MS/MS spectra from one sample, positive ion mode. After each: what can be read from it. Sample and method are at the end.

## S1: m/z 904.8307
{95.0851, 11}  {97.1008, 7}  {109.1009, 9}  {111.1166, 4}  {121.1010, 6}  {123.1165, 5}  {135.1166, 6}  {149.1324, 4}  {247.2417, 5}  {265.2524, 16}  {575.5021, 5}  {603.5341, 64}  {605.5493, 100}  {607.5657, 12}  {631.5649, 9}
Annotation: [M+NH4]+ of TG 54:2, C57H106O6 (rule-based lipid annotation). Sum composition; the individual chains are not resolved. It comes off at 1723 s.
Peak assignments: m/z 95.0851 C7H11+ | m/z 97.1008 C7H13+ | m/z 109.1009 C8H13+ | m/z 111.1166 C8H15+ | m/z 121.1010 C9H13+ | m/z 123.1165 C9H15+ | m/z 135.1166 C10H15+ | m/z 149.1324 C11H17+ | m/z 247.2417 C18H31+ | m/z 265.2524 C18H33O+ | m/z 575.5021 C37H67O4+ | m/z 603.5341 C39H71O4+ | m/z 605.5493 C39H73O4+ | m/z 607.5657 C39H75O4+ | m/z 631.5649 C41H75O4+

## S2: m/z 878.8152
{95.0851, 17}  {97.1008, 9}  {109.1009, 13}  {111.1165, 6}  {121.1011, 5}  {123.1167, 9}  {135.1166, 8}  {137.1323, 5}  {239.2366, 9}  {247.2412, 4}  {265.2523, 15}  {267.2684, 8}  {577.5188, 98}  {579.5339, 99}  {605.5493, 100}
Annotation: triacylglycerol; TG 52:1; C55H104O6; [M+NH4]+. It comes off at 1723 s.
Peak assignments: m/z 95.0851 C7H11+ | m/z 97.1008 C7H13+ | m/z 109.1009 C8H13+ | m/z 111.1165 C8H15+ | m/z 121.1011 C9H13+ | m/z 123.1167 C9H15+ | m/z 135.1166 C10H15+ | m/z 137.1323 C10H17+ | m/z 239.2366 C16H31O+ | m/z 247.2412 C18H31+ | m/z 265.2523 C18H33O+ | m/z 267.2684 C18H35O+ | m/z 577.5188 C37H69O4+ | m/z 579.5339 C37H71O4+ | m/z 605.5493 C39H73O4+

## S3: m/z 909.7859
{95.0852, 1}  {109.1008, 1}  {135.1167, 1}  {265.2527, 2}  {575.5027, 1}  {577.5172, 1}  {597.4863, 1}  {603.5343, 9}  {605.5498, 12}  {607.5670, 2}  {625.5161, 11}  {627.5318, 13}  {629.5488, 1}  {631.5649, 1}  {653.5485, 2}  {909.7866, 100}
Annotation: Ion C57H106NaO6+, likely [M+Na]+ of C57H106O6; structure open. It comes off at 1724 s.
Peak assignments: m/z 95.0852 C7H11+ | m/z 109.1008 C8H13+ | m/z 135.1167 C10H15+ | m/z 265.2527 C18H33O+ | m/z 597.4863 C37H66NaO4+ | m/z 607.5670 C39H75O4+ | m/z 625.5161 C39H70NaO4+ | m/z 653.5485 C41H74NaO4+ | m/z 909.7866 precursor

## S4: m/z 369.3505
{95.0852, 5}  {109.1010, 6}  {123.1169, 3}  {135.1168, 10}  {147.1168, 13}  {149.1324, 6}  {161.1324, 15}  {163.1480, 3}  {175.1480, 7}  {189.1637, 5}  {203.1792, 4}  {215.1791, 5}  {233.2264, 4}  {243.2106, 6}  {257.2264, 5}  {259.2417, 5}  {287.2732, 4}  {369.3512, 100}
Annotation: The ion is C27H45+. It comes off at 1730 s.
Peak assignments: m/z 95.0852 C7H11+ | m/z 109.1010 C8H13+ | m/z 123.1169 C9H15+ | m/z 135.1168 C10H15+ | m/z 147.1168 C11H15+ | m/z 149.1324 C11H17+ | m/z 161.1324 C12H17+ | m/z 163.1480 C12H19+ | m/z 175.1480 C13H19+ | m/z 189.1637 C14H21+ | m/z 203.1792 C15H23+ | m/z 215.1791 C16H23+ | m/z 233.2264 C17H29+ | m/z 243.2106 C18H27+ | m/z 257.2264 C19H29+ | m/z 259.2417 C19H31+ | m/z 287.2732 C21H35+ | m/z 369.3512 precursor

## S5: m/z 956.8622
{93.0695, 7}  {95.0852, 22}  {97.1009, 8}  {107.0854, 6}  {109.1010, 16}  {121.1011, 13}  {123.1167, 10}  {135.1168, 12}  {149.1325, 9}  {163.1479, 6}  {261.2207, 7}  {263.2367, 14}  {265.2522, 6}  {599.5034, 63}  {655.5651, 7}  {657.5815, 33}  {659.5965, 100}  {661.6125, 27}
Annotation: [M+NH4]+ of TG 58:4, C61H110O6 (rule-based lipid annotation). It comes off at 1731 s.
Peak assignments: m/z 93.0695 C7H9+ | m/z 95.0852 C7H11+ | m/z 97.1009 C7H13+ | m/z 107.0854 C8H11+ | m/z 109.1010 C8H13+ | m/z 121.1011 C9H13+ | m/z 123.1167 C9H15+ | m/z 135.1168 C10H15+ | m/z 149.1325 C11H17+ | m/z 163.1479 C12H19+ | m/z 261.2207 C18H29O+ | m/z 263.2367 C18H31O+ | m/z 265.2522 C18H33O+ | m/z 599.5034 C39H67O4+ | m/z 655.5651 C43H75O4+ | m/z 657.5815 C43H77O4+ | m/z 659.5965 C43H79O4+ | m/z 661.6125 C43H81O4+

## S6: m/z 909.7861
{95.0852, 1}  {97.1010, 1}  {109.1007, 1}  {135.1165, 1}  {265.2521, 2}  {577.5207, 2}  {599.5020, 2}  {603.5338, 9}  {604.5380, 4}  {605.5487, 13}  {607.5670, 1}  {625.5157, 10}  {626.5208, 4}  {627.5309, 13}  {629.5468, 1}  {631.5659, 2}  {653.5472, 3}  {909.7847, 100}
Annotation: Ion C57H106NaO6+, likely [M+Na]+ of C57H106O6; structure open. Class: Glycerolipids. It comes off at 1734 s.
Peak assignments: m/z 95.0852 C7H11+ | m/z 97.1010 C7H13+ | m/z 109.1007 C8H13+ | m/z 135.1165 C10H15+ | m/z 265.2521 C18H33O+ | m/z 577.5207 C37H69O4+ | m/z 607.5670 C39H75O4+ | m/z 625.5157 C39H70NaO4+ | m/z 627.5309 C39H72NaO4+ | m/z 629.5468 C39H74NaO4+ | m/z 631.5659 C41H75O4+ | m/z 653.5472 C41H74NaO4+ | m/z 909.7847 precursor

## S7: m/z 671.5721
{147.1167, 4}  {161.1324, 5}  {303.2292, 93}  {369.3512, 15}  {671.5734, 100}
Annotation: [M+Na]+ of C45H76O2. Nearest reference: CE 18:2; the fit is partial. It comes off at 1737 s.
Peak assignments: m/z 161.1324 C12H17+ | m/z 303.2292 C18H32NaO2+ | m/z 369.3512 C27H45+ | m/z 671.5734 precursor

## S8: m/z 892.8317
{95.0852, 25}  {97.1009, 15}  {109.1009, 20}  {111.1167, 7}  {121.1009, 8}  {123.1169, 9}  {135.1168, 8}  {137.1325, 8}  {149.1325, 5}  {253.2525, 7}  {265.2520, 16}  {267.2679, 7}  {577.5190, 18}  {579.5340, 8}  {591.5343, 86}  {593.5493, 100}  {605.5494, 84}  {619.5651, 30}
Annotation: Level 3: TG 53:1 | C56H106O6 | [M+NH4]+. It comes off at 1738 s.
Peak assignments: m/z 95.0852 C7H11+ | m/z 97.1009 C7H13+ | m/z 109.1009 C8H13+ | m/z 111.1167 C8H15+ | m/z 121.1009 C9H13+ | m/z 123.1169 C9H15+ | m/z 135.1168 C10H15+ | m/z 137.1325 C10H17+ | m/z 149.1325 C11H17+ | m/z 253.2525 C17H33O+ | m/z 265.2520 C18H33O+ | m/z 267.2679 C18H35O+ | m/z 577.5190 C37H69O4+ | m/z 579.5340 C37H71O4+ | m/z 591.5343 C38H71O4+ | m/z 593.5493 C38H73O4+ | m/z 605.5494 C39H73O4+ | m/z 619.5651 C40H75O4+

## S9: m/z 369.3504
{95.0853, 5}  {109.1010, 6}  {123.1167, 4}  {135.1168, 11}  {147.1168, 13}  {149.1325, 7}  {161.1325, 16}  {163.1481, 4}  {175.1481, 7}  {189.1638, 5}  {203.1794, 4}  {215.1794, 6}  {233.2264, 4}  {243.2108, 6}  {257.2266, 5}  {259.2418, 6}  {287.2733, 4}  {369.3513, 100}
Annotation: The ion is C27H45+. It comes off at 1739 s.
Peak assignments: m/z 95.0853 C7H11+ | m/z 109.1010 C8H13+ | m/z 123.1167 C9H15+ | m/z 135.1168 C10H15+ | m/z 147.1168 C11H15+ | m/z 149.1325 C11H17+ | m/z 161.1325 C12H17+ | m/z 163.1481 C12H19+ | m/z 175.1481 C13H19+ | m/z 189.1638 C14H21+ | m/z 203.1794 C15H23+ | m/z 215.1794 C16H23+ | m/z 233.2264 C17H29+ | m/z 243.2108 C18H27+ | m/z 257.2266 C19H29+ | m/z 259.2418 C19H31+ | m/z 287.2733 C21H35+ | m/z 369.3513 precursor

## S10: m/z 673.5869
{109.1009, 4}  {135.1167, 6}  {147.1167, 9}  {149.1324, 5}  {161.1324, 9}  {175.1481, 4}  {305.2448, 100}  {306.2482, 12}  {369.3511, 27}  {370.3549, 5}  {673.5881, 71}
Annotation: Ion C45H78NaO2+, likely [M+Na]+ of C45H78O2; structure open. It comes off at 1740 s.
Peak assignments: m/z 109.1009 C8H13+ | m/z 135.1167 C10H15+ | m/z 147.1167 C11H15+ | m/z 149.1324 C11H17+ | m/z 161.1324 C12H17+ | m/z 175.1481 C13H19+ | m/z 305.2448 C18H34NaO2+ | m/z 369.3511 C27H45+ | m/z 673.5881 precursor

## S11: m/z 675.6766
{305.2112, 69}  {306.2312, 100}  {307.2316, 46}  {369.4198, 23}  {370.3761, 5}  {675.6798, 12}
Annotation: Unknown. It comes off at 1742 s.

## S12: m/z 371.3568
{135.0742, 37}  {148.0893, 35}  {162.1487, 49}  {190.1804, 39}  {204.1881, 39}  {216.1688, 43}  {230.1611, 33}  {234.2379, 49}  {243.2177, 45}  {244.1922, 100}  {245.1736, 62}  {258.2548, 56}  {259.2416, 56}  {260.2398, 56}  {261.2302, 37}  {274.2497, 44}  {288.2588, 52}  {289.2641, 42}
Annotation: Not annotated. It comes off at 1744 s.

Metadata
Organism: Homo sapiens
Acquired on: LTQ Velos ETD
This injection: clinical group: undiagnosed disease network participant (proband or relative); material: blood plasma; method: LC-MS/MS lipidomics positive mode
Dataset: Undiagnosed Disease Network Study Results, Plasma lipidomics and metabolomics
